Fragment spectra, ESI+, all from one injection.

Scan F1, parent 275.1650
275.165 87 precursor
247.170 31 C16H23O2+
233.154 59 C15H21O2+
229.159 15 C16H21O+
219.102 100 C13H15O3+
217.123 11 C14H17O2+
215.144 14 C15H19O+
205.159 32 C14H21O+
191.107 14 C12H15O2+
189.128 13 C13H17O+
187.149 14 C14H19+
177.091 39 C11H13O2+
175.112 27 C12H15O+
175.076 56 C11H11O2+
161.060 6 C10H9O2+
149.097 11 C10H13O+
145.102 6 C11H13+
144.045 7
133.102 6 C10H13+
57.071 30 C4H9+
55.055 6 C4H7+
55.019 18 C3H3O+
ID: Composition C17H23O3+; not identified further. RT 882 s.

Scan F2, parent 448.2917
430.280 5
421.052 3
420.182 4
373.079 2
204.986 3
204.087 4
186.077 26 C8H12NO4+
168.066 58 C8H10NO3+
150.055 3
144.066 13 C6H10NO3+
138.055 35 C7H8NO2+
127.040 3
126.056 100 C6H8NO2+
125.128 2
109.029 3
108.045 4 C6H6NO+
98.061 14 C5H8NO+
96.045 3
84.045 24 C4H6NO+
ID: Ion C22H42NO8+, likely [M+H]+ of C22H41NO8; structure open. RT 896 s.
Chance of each structure for C22H41NO8 [M+H]+: CC(=O)N(C(=O)CCCCCCCCCCCCCO)C1C(O)OC(CO)C(O)C1O (in silico) (0.09) | CCCCCCCCCCCC(O)CC(=O)C1(O)OC(CO)C(O)C(O)C1NC(C)=O (0.05) | CCCCCCCCCCCC(O)CC(=O)OC1OC(CO)C(O)C(O)C1NC(C)=O (0.05) | other (0.81)

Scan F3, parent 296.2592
296.259 18 precursor
279.233 78 C18H31O2+
261.222 12 C18H29O+
195.175 4 C13H23O+
170.155 5 C10H20NO+
169.123 36 C10H17O2+
155.144 6 C10H19O+
153.128 19 C10H17O+
137.097 4
135.117 27 C10H15+
127.112 93 C8H15O+
123.118 10 C9H15+
119.086 13 C9H11+
109.102 31 C8H13+
107.086 4 C8H11+
107.050 5 C7H7O+
95.086 30 C7H11+
83.086 4 C6H11+
81.071 25 C6H9+
69.071 4
67.055 28 C5H7+
57.071 100 C4H9+
ID: Composition C18H34NO2+; not identified further. RT 903 s.

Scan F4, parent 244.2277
244.228 17 precursor
227.201 24 C14H27O2+
192.835 3
166.180 3
146.021 3
134.944 3
128.941 3
96.135 3
75.025 3
71.086 6 C5H11+
68.961 3
62.061 100 C2H8NO+
57.998 3
57.071 7 C4H9+
55.895 2
ID: NAE 12:0, C14H29NO2, [M+H]+; N-acylethanolamine by its class-specific fragments. RT 898 s.

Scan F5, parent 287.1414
231.079 31 C10H16O4P+
175.016 100 C6H8O4P+
57.071 20 C4H9+
ID: Ion C14H24O4P+, likely [M+H]+ of C14H23O4P; structure open. RT 896 s.
Chance of each structure for C14H23O4P [M+H]+: (2,4-ditert-butylphenyl) dihydrogen phosphate, CC(C)(C)c1ccc(OP(=O)(O)O)c(C(C)(C)C)c1 (0.30) | (3,5-ditert-butylphenyl) dihydrogen phosphate, CC(C)(C)c1cc(OP(=O)(O)O)cc(C(C)(C)C)c1 (0.20) | other (0.50)

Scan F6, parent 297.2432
297.242 16 precursor
279.233 100 C18H31O2+
261.222 27 C18H29O+
153.128 12 C10H17O+
149.133 16 C11H17+
135.117 46 C10H15+
133.102 27 C10H13+
127.112 31 C8H15O+
123.117 15 C9H15+
121.102 21 C9H13+
113.097 40 C7H13O+
109.102 39 C8H13+
107.086 26 C8H11+
95.086 32 C7H11+
93.071 16 C7H9+
85.102 42 C6H13+
83.086 16 C6H11+
81.071 58 C6H9+
69.071 14 C5H9+
67.055 42 C5H7+
57.071 50 C4H9+
55.055 12 C4H7+
ID: Composition C18H33O3+; not identified further. RT 900 s.

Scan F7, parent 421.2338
421.234 100 precursor
402.916 1
367.034 1
359.038 1
356.264 1
352.880 1
341.272 1
321.144 35 C12H27NaO6P+
314.159 1
221.056 11 C6H15NaO5P+
211.906 1
203.045 6 C6H13NaO4P+
146.982 40 C2H5NaO4P+
ID: Ion C18H39NaO7P+, likely [M+Na]+ of C18H39O7P; structure open. Likely class: Organic phosphoric acids and derivatives. RT 912 s.
Chance of each structure for C18H39O7P [M+Na]+: Tri(butoxyethyl)phosphate, CCCCOCCOP(=O)(OCCOCCCC)OCCOCCCC (0.17) | other (0.83)

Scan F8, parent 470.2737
470.274 99 precursor
452.263 100 C22H39NNaO7+
449.792 2
393.226 4
369.226 5 C18H34NaO6+
230.836 3
226.069 16 C8H13NNaO5+
189.009 3
150.946 2
131.971 3
ID: Ion C22H41NNaO8+, likely [M+Na]+ of C22H41NO8; structure open. Another ion of the same compound would help confirm this. RT 898 s.

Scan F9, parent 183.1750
123.118 6 C9H15+
109.102 42 C8H13+
97.102 9 C7H13+
95.086 100 C7H11+
85.066 5 C5H9O+
83.086 22 C6H11+
81.071 32 C6H9+
69.071 7 C5H9+
67.055 34 C5H7+
55.055 24 C4H7+
ID: Composition C12H23O+; not identified further. RT 904 s.
Chance of each structure for C12H22O [M+H]+: dodec-6-en-2-one, CCCCCC=CCCCC(C)=O (0.05) | other (0.95)

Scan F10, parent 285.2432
271.228 100 C16H31O3+
253.217 13 C16H29O2+
235.206 24 C16H27O+
217.196 22 C16H25+
207.211 18 C15H27+
161.133 14
137.133 20 C10H17+
135.117 25 C10H15+
123.117 24 C9H15+
121.102 14 C9H13+
111.117 27 C8H15+
109.102 39 C8H13+
97.102 42 C7H13+
95.086 83 C7H11+
85.066 28 C5H9O+
83.086 49 C6H11+
81.071 59 C6H9+
71.050 27 C4H7O+
69.071 53 C5H9+
67.055 19 C5H7+
57.071 31 C4H9+
55.055 17 C4H7+
ID: Ion C17H33O3+, likely [M+H]+ of C17H32O3; structure open. RT 910 s.
Chance of each structure for C17H32O3 [M+H]+: methyl 12-oxohexadecanoate, CCCCC(=O)CCCCCCCCCCC(=O)OC (0.10) | methyl 11-oxohexadecanoate, CCCCCC(=O)CCCCCCCCCC(=O)OC (0.03) | other (0.87)

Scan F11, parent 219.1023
219.102 100 precursor
203.144 3
201.092 2
191.107 27 C12H15O2+
177.092 81 C11H13O2+
173.097 8 C12H13O+
163.076 3
159.081 10 C11H11O+
149.097 17 C10H13O+
141.001 24
135.117 2
121.102 3
120.080 2
107.086 3
105.045 14
95.050 20 C6H7O+
77.039 3
73.044 2
ID: Composition C13H15O3+; not identified further. RT 882 s.

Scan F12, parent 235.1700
235.170 100 precursor
206.166 1
179.107 21 C11H15O2+
175.113 2 C12H15O+
161.097 1 C11H13O+
151.076 2 C9H11O2+
147.117 2 C11H15+
135.081 2 C9H11O+
95.856 1
85.102 1 C6H13+
78.961 1
61.015 1
57.963 1
57.071 16 C4H9+
ID: Ion C15H23O2+, likely [M+H]+ of C15H22O2; structure open. Likely class: Prenol lipids. RT 882 s.
Chance of each structure for C15H22O2 [M+H]+: 3,5-Ditert-butyl-4-hydroxybenzaldehyde, CC(C)(C)c1cc(C=O)cc(C(C)(C)C)c1O (0.30) | 3,5-Di-tert-butylsalicylaldehyde, CC(C)(C)c1cc(C=O)c(O)c(C(C)(C)C)c1 (0.09) | other (0.61)

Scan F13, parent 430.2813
430.281 3 precursor
420.181 10
402.171 3
356.801 3
338.909 2
292.045 2
228.088 3
204.087 3
186.077 25 C8H12NO4+
168.066 53 C8H10NO3+
150.055 3
144.066 4 C6H10NO3+
138.056 47 C7H8NO2+
126.056 100 C6H8NO2+
124.040 2
108.045 5 C6H6NO+
98.985 12
98.061 17 C5H8NO+
84.045 28 C4H6NO+
81.034 3
75.893 2
ID: Composition C22H40NO7+; not identified further. Likely class: Organooxygen compounds. RT 895 s.
Chance of each structure for C22H41NO8 [M+H-H2O]+: CCCCCCCCCCCC(O)CC(=O)OC1C(O)C(CO)OC(O)C1NC(C)=O (0.09) | other (0.91)

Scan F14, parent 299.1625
299.162 43 precursor
295.038 6
253.111 7
214.912 6
213.794 6
199.074 81 C6H16O5P+ (piece *OP(=O)(O)OCCOCCCC)
186.998 6
181.865 7
143.011 10 C2H8O5P+
133.128 6
129.154 5
129.055 6
111.045 12
109.053 5
108.141 7
101.097 50 C6H13O+ (piece *CCOCCCC)
98.985 8 H4O4P+
95.086 10
83.086 37 C6H11+
57.071 100 C4H9+ (piece *CCCC)
55.055 47 C4H7+
ID: [M+H]+, C12H27O6P, CCCCOCCOP(=O)(O)OCCOCCCC, Bis(2-butoxyethyl) hydrogen phosphate [level 2]. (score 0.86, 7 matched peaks). RT 913 s.

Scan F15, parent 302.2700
302.270 100 precursor
256.264 7 C16H34NO+
151.164 2
120.066 31 C4H10NO3+
106.087 2 C4H12NO2+
102.056 4 C4H8NO2+
88.076 9 C4H10NO+
85.102 4 C6H13+
79.046 2
74.061 31 C3H8NO+
71.086 11 C5H11+
57.071 17 C4H9+
56.050 2 C3H6N+
ID: Ion C17H36NO3+, likely [M+H]+ of C17H35NO3; structure open. Likely class: Carboxylic acids and derivatives. RT 877 s.

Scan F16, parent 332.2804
279.233 34 C18H31O2+
243.211 4
240.269 59 C16H34N+
220.946 4
145.123 6 C8H17O2+
135.118 8 C10H15+
133.157 4
133.102 7 C10H13+
127.113 5 C8H15O+
123.117 5 C9H15+
122.082 4
121.102 5 C9H13+
113.097 8 C7H13O+
109.102 15 C8H13+
95.086 19 C7H11+
93.071 5 C7H9+
91.055 100 C7H7+
85.102 8 C6H13+
81.071 23 C6H9+
67.055 24 C5H7+
58.066 38
57.071 16 C4H9+
ID: Composition C18H38NO4+; not identified further. RT 899 s.

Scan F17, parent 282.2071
209.117 31 C12H17O3+
205.937 4
204.101 3
193.165 3
189.946 3
168.188 4
153.055 100 C8H9O3+
111.045 25 C6H7O2+
57.071 14 C4H9+
53.018 3
ID: Ion C16H28NO3+, likely [M+NH4]+ of C16H24O3; structure open. RT 881 s.
Chance of each structure for C16H24O3 [M+NH4]+: (3,5-ditert-butyl-4-hydroxyphenyl) acetate, CC(=O)Oc1cc(C(C)(C)C)c(O)c(C(C)(C)C)c1 (0.13) | other (0.87)

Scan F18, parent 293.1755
293.175 30 precursor
275.165 42 C17H23O3+
247.170 25 C16H23O2+
237.113 40 C13H17O4+
233.155 32 C15H21O2+
229.160 6 C16H21O+
219.102 100 C13H15O3+
209.118 16 C12H17O3+
205.159 30 C14H21O+
195.104 4
191.107 21 C12H15O2+
187.150 5 C14H19+
181.050 5 C9H9O4+
177.092 30 C11H13O2+
175.113 7 C12H15O+
175.076 12 C11H11O2+
163.112 6 C11H15O+
149.097 5 C10H13O+
137.096 4 C9H13O+
111.081 4
95.087 6 C7H11+
57.071 26 C4H9+
ID: Composition C17H25O4+; not identified further. RT 881 s.

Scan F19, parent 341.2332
305.212 11 C19H29O3+
181.123 100 C11H17O2+
165.128 10 C11H17O+
149.097 19 C10H13O+
131.086 18 C10H11+
123.081 9 C8H11O+
121.102 14 C9H13+
121.065 12 C8H9O+
111.045 11 C6H7O2+
109.102 7 C8H13+
105.071 4 C8H9+
99.081 13 C6H11O+
97.029 16 C5H5O2+
95.086 12 C7H11+
93.071 21 C7H9+
91.055 7 C7H7+
81.071 14 C6H9+
79.055 8 C6H7+
71.086 14 C5H11+
69.071 4
67.055 14 C5H7+
55.055 10 C4H7+
ID: Composition C19H33O5+; not identified further. RT 889 s.

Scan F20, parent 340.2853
298.275 21
280.264 63
263.237 99 C18H31O+
245.227 97 C18H29+
179.180 20
163.149 21
161.133 34 C12H17+
147.117 26 C11H15+
133.102 42 C10H13+
123.117 38 C9H15+
121.102 30 C9H13+
119.086 32 C9H11+
109.102 73 C8H13+
97.102 44 C7H13+
95.086 100 C7H11+
83.086 59 C6H11+
81.071 85 C6H9+
71.086 23 C5H11+
69.071 55 C5H9+
67.055 42 C5H7+
57.071 28 C4H9+
55.055 24 C4H7+
ID: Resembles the [M+CH3CN+H]+ spectrum of Nephromopsic acid (CCCCCCCCCCCCCC1OC(=O)C(C)C1C(=O)O, m/z 368.2795); the precursor differs by -CO. Ion C20H38NO3+, neutral C18H34O3. The scaffold is a hypothesis. RT 897 s.

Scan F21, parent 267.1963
267.196 51 precursor
249.186 28 C16H25O2+
221.191 19 C15H25O+
189.164 38 C14H21+
133.102 20 C10H13+
119.086 31 C9H11+
113.024 100 C5H5O3+
109.102 20 C8H13+
105.071 17 C8H9+
97.102 26 C7H13+
95.086 27 C7H11+
95.014 18 C5H3O2+
93.071 36 C7H9+
85.102 18 C6H13+
85.029 74 C4H5O2+
83.086 32 C6H11+
81.071 32 C6H9+
71.014 22 C3H3O2+
69.071 20 C5H9+
67.055 19 C5H7+
57.071 21 C4H9+
55.055 21 C4H7+
ID: Composition C16H27O3+; not identified further. RT 889 s.

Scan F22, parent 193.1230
193.123 100 precursor
175.148 8
137.060 25 C8H9O2+
133.102 8 C10H13+
123.117 4 C9H15+
116.986 14
114.001 3
109.102 5 C8H13+
98.976 20
95.086 4 C7H11+
85.122 4
81.071 5 C6H9+
69.034 4 C4H5O+
57.071 8 C4H9+
ID: Composition C12H17O2+; not identified further. May be an in-source fragment. RT 873 s.

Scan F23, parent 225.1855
225.186 58 precursor
207.175 38 C14H23O+
189.164 67 C14H21+
165.164 40 C12H21+
147.117 11 C11H15+
133.102 11
127.112 39 C8H15O+
123.117 22 C9H15+
109.102 75 C8H13+
105.071 9 C8H9+
105.034 10
97.102 21 C7H13+
95.086 87 C7H11+
93.071 11 C7H9+
91.055 8 C7H7+
83.086 11 C6H11+
83.050 27 C5H7O+
81.071 69 C6H9+
69.071 28 C5H9+
67.055 36 C5H7+
57.071 100 C4H9+
55.055 12 C4H7+
ID: Composition C14H25O2+; not identified further. RT 905 s.

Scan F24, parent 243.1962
183.175 42 C12H23O+
165.164 76 C12H21+
151.134 5
123.118 26 C9H15+
109.102 85 C8H13+
97.930 4
97.102 5 C7H13+
95.086 100 C7H11+
83.086 34 C6H11+
81.071 20 C6H9+
69.071 11 C5H9+
67.055 9 C5H7+
62.003 4
57.071 5 C4H9+
ID: Composition C14H27O3+; not identified further. RT 904 s.
Chance of each structure for C14H26O3 [M+H]+: [(Z)-12-hydroxydodec-9-enyl] acetate, CC(=O)OCCCCCCCCC=CCCO (0.15) | other (0.85)

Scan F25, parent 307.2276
307.228 100 precursor
289.217 18 C19H29O2+
261.222 12 C18H29O+
251.165 18 C15H23O3+
191.143 3 C13H19O+
165.128 53 C11H17O+
149.133 2 C11H17+
147.118 3 C11H15+
145.101 2 C11H13+
131.086 3 C10H11+
121.102 3 C9H13+
109.066 25 C7H9O+
107.086 4 C8H11+
105.071 2 C8H9+
99.081 4 C6H11O+
97.065 3 C6H9O+
95.086 9 C7H11+
93.071 8 C7H9+
81.071 6 C6H9+
71.086 10 C5H11+
69.071 7 C5H9+
67.055 3 C5H7+
ID: Composition C19H31O3+; not identified further. RT 907 s.

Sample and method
Organism: Rahnella aquatilis
MS platform: Q Exactive
Study design: Soil bacterial isolates from a citizen-science antibiotic discovery project were grown and extracted for LC-MS/MS. The dataset was used to mine non-ribosomal peptides by matching spectra to genomes. Runs are one per strain plus blanks or controls, with no treatment groups.
Preparation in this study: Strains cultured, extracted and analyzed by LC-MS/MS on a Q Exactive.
Strain: DSM 4594
Study: Tiny Earth JGI strains Batch 1
Repository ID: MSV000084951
